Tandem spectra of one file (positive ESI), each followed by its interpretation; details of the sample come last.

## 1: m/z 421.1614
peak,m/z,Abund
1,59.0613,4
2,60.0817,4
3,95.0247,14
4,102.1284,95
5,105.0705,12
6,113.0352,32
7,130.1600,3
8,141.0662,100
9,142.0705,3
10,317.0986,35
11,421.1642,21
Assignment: Assigned ions: 317.0986 C12H17N2O8+, 141.0662 C6H9N2O2+, 102.1284 C6H16N+. Likely formula C20H24N2O8 ([M+H]+, ion C20H25N2O8+). Likely class: Organooxygen compounds. RT = 1.7 min

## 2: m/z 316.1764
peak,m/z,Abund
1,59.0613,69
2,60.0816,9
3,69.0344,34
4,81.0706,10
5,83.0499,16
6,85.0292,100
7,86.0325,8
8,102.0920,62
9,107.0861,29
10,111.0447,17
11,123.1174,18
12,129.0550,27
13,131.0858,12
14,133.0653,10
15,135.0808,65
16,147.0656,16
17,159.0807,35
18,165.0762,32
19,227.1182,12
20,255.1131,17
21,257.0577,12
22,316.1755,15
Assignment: Assigned ions: 165.0762 C6H13O5+, 159.0807 C11H11O+, 135.0808 C9H11O+, 102.0920 C5H12NO+, 85.0292 C4H5O2+, 69.0344 C4H5O+. Fragments are those of a acylcarnitine. Mass fits CAR 8:2;O2, C15H25NO6, as [M+H]+. RT = 1.9 min

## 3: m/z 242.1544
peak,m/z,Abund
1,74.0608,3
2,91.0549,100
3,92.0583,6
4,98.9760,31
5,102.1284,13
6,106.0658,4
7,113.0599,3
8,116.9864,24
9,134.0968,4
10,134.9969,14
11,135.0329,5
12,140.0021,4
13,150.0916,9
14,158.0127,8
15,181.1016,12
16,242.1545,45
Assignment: Main product ions: 181.1016 C14H13+, 150.0916 C9H12NO+, 134.0968 C9H12N+, 91.0549 C7H7+. The ion is C16H20NO+. RT = 2.0 min

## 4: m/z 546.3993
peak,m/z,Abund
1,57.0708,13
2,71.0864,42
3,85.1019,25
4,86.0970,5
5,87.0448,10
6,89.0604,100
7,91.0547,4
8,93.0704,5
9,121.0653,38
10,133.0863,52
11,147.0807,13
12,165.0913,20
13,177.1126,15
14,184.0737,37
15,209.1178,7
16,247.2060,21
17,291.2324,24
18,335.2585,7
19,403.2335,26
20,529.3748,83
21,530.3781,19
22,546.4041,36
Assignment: Main product ions: 529.3748 C29H53O8+, 121.0653 C8H9O+, 71.0864 C5H11+. Level 3: related to the [M+NH4]+ ion of Nonoxynol-9, CCCCCCCCCc1ccc(OCCOCCOCCOCCOCCOCCOCCOCCOCCO)cc1, with -C4H8O2 (-88.0524 Da). That gives C29H52O8 ([M+NH4]+). The scaffold is a hypothesis. RT = 3.3 min

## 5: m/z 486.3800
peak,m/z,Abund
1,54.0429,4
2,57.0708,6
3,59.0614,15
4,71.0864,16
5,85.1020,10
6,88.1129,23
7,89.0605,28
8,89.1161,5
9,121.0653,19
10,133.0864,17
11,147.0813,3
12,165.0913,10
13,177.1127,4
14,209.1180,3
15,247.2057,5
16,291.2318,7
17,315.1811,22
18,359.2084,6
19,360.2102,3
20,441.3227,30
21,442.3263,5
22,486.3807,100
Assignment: Fragment formulas: 441.3227 C25H45O6+, 315.1811 C16H27O6+, 121.0653 C8H9O+, 71.0864 C5H11+. The ion is C27H52NO6+. RT = 3.5 min

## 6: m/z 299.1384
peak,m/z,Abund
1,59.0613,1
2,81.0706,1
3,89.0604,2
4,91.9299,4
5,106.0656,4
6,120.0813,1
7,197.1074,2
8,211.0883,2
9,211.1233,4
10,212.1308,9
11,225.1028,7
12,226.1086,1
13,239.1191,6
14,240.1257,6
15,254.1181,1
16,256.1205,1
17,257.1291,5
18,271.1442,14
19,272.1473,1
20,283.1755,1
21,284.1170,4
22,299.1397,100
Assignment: Peaks explained: 271.1442 C16H19N2O2+, 239.1191 C15H15N2O+, 225.1028 C14H13N2O+. The ion is best explained as C17H19N2O3+. RT = 5.0 min

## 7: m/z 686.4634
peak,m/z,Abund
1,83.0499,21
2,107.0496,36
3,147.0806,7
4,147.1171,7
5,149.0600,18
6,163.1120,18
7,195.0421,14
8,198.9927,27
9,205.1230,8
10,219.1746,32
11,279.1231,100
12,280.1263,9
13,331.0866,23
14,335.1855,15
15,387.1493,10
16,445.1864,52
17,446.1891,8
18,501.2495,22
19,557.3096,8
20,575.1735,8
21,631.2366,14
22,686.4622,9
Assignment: Fragment formulas: 445.1864 C24H29O8+, 279.1231 C15H19O5+. Likely formula C40H60O8 ([M+NH4]+, ion C40H64NO8+). Likely class: Benzene and substituted derivatives. RT = 5.2 min.
Structure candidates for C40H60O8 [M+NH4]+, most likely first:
CC(C)(C)c1cc(CCC(=O)OCC2(COC(=O)CCc3cc(C(C)(C)C)c(O)c(C(C)(C)C)c3)COCOC2)cc(C(C)(C)C)c1O (in silico) (19%)
CC(COC=O)(COC(=O)CCc1cc(C(C)(C)C)c(O)c(C(C)(C)C)c1)COC(=O)CCc1cc(C(C)(C)C)c(O)c(C(C)(C)C)c1 (5%)
not listed (76%)

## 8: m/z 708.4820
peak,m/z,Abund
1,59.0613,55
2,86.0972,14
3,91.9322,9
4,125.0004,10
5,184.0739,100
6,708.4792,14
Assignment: The ion is C36H71NO10P+. Likely class: Glycerophospholipids. RT = 6.1 min

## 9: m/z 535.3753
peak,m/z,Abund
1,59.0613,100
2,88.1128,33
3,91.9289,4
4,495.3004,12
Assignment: The ion is C30H51N2O6+. Another ion of the same compound would help confirm this. RT = 7.3 min

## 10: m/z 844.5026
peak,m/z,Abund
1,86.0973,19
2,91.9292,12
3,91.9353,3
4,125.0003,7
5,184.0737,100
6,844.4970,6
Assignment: No confident match or formula. RT = 7.3 min

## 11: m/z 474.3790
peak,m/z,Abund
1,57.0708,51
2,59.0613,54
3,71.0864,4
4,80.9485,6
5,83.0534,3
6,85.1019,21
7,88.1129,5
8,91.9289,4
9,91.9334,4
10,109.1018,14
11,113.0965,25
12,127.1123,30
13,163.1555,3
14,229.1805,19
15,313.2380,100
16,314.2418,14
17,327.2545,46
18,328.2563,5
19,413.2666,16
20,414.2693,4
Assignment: Assigned ions: 327.2545 C19H35O4+, 313.2380 C18H33O4+, 127.1123 C8H15O+, 57.0708 C4H9+. Likely formula C26H48O6 ([M+NH4]+, ion C26H52NO6+). Likely class: Glycerolipids. RT = 7.7 min

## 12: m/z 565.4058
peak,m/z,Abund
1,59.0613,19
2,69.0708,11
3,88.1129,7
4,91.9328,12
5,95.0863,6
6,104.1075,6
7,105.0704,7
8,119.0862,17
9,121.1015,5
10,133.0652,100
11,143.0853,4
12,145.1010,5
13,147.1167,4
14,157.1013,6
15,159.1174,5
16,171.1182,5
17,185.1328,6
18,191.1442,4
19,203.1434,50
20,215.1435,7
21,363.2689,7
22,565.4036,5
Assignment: Tentative: Canthaxanthin (Euglenanone) (C40H52O2, [M+H]+), CC(C=CC=C(C)C=CC1=C(C)C(=O)CCC1(C)C)=CC=CC=C(C)C=CC=C(C)C=CC1=C(C)C(=O)CCC1(C)C, or a close isomer. RT = 7.7 min

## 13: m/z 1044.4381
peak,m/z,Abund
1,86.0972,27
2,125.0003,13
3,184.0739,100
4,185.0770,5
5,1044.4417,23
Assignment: Unknown. RT = 8.1 min

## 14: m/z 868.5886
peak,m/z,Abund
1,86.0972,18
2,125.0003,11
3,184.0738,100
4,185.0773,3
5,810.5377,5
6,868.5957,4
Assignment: Assigned ions: 125.0003 C2H6O4P+, 86.0972 C5H12N+. The ion is best explained as C51H83NO8P+. RT = 8.4 min

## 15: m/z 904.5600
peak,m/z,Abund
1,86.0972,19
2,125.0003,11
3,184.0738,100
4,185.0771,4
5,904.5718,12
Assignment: No confident match or formula. RT = 8.8 min

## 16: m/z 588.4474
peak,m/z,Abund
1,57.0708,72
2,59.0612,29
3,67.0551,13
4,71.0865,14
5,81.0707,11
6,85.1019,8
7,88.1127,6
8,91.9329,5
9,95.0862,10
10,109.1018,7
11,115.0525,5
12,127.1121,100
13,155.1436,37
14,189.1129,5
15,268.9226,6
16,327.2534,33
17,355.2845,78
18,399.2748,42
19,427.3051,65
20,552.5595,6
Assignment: Peaks explained: 427.3051 C24H43O6+, 399.2748 C22H39O6+, 355.2845 C21H39O4+, 155.1436 C10H19O+, 127.1121 C8H15O+, 57.0708 C4H9+. Likely formula C32H58O8 ([M+NH4]+, ion C32H62NO8+). Likely class: Glycerolipids. RT = 10.2 min

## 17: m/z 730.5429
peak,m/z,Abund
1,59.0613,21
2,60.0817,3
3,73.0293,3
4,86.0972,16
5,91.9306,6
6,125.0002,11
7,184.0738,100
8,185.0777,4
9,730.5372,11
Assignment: Fragment formulas: 125.0002 C2H6O4P+, 86.0972 C5H12N+. The ion is C40H77NO8P+. Likely class: Glycerophospholipids. RT = 12.1 min

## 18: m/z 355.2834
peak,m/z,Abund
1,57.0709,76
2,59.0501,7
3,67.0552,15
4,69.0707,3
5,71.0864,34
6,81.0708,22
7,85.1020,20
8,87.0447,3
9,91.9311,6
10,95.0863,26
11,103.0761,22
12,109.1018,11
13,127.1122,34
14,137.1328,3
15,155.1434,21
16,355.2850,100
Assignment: Peaks explained: 127.1122 C8H15O+, 95.0863 C7H11+, 71.0864 C5H11+, 57.0709 C4H9+. The ion is C21H39O4+. Possibly formed in the source. RT = 12.3 min

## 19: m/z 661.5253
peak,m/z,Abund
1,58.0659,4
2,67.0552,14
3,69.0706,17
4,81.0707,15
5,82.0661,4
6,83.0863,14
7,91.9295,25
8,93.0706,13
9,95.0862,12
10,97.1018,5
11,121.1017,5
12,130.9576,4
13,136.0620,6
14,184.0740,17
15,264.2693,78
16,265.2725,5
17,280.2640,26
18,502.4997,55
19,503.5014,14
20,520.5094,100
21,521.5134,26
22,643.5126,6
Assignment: Peaks explained: 520.5094 C34H66NO2+, 502.4997 C34H64NO+, 280.2640 C18H34NO+, 264.2693 C18H34N+, 81.0707 C6H9+, 69.0706 C5H9+. The ion is C36H74N2O6P+. RT = 12.4 min

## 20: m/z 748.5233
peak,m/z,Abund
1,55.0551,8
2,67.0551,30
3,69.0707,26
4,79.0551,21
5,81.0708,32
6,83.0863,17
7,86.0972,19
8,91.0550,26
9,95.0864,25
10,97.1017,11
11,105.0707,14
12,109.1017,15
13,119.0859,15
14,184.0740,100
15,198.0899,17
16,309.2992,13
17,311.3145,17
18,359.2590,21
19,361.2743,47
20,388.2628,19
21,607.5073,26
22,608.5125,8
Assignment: Assigned ions: 361.2743 C23H37O3+, 81.0708 C6H9+, 67.0551 C5H7+. The ion is C43H75NO7P+. Likely class: Glycerophospholipids. RT = 12.4 min

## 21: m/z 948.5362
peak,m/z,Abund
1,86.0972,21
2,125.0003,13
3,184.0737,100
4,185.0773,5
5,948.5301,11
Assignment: No annotation. RT = 12.4 min

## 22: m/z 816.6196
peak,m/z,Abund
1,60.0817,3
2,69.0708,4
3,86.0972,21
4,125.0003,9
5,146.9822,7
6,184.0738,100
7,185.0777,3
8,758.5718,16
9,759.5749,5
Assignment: No confident match or formula. RT = 12.8 min

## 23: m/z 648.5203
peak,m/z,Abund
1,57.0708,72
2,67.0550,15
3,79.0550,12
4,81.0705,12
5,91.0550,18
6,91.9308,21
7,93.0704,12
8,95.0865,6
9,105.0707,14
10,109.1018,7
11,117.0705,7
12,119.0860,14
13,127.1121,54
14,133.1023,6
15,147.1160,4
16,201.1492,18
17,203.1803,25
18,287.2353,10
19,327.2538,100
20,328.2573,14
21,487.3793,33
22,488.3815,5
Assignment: Fragment formulas: 487.3793 C31H51O4+, 327.2538 C19H35O4+, 127.1121 C8H15O+, 57.0708 C4H9+. Level 3: TG 36:4 | C39H66O6 | [M+NH4]+. RT = 13.0 min

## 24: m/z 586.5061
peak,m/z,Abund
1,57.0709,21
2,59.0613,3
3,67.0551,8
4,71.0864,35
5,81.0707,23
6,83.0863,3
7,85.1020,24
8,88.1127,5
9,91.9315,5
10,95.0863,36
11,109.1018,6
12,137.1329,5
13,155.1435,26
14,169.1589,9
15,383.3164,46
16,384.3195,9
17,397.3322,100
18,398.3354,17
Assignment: Fragment formulas: 397.3322 C24H45O4+, 383.3164 C23H43O4+, 95.0863 C7H11+, 71.0864 C5H11+. triacylglycerol; TG 31:0; C34H64O6; [M+NH4]+. RT = 13.2 min

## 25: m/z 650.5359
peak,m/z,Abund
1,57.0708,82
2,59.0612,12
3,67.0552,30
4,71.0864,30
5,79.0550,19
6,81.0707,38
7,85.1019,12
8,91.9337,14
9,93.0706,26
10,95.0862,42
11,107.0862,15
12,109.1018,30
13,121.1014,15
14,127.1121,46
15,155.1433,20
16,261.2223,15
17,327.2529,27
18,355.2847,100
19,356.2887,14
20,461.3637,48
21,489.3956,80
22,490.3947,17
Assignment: Peaks explained: 355.2847 C21H39O4+, 57.0708 C4H9+. The ion is C39H72NO6+. Likely class: Glycerolipids. RT = 13.3 min

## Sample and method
Organism: Homo sapiens
MS platform: Q-Exactive
Preparation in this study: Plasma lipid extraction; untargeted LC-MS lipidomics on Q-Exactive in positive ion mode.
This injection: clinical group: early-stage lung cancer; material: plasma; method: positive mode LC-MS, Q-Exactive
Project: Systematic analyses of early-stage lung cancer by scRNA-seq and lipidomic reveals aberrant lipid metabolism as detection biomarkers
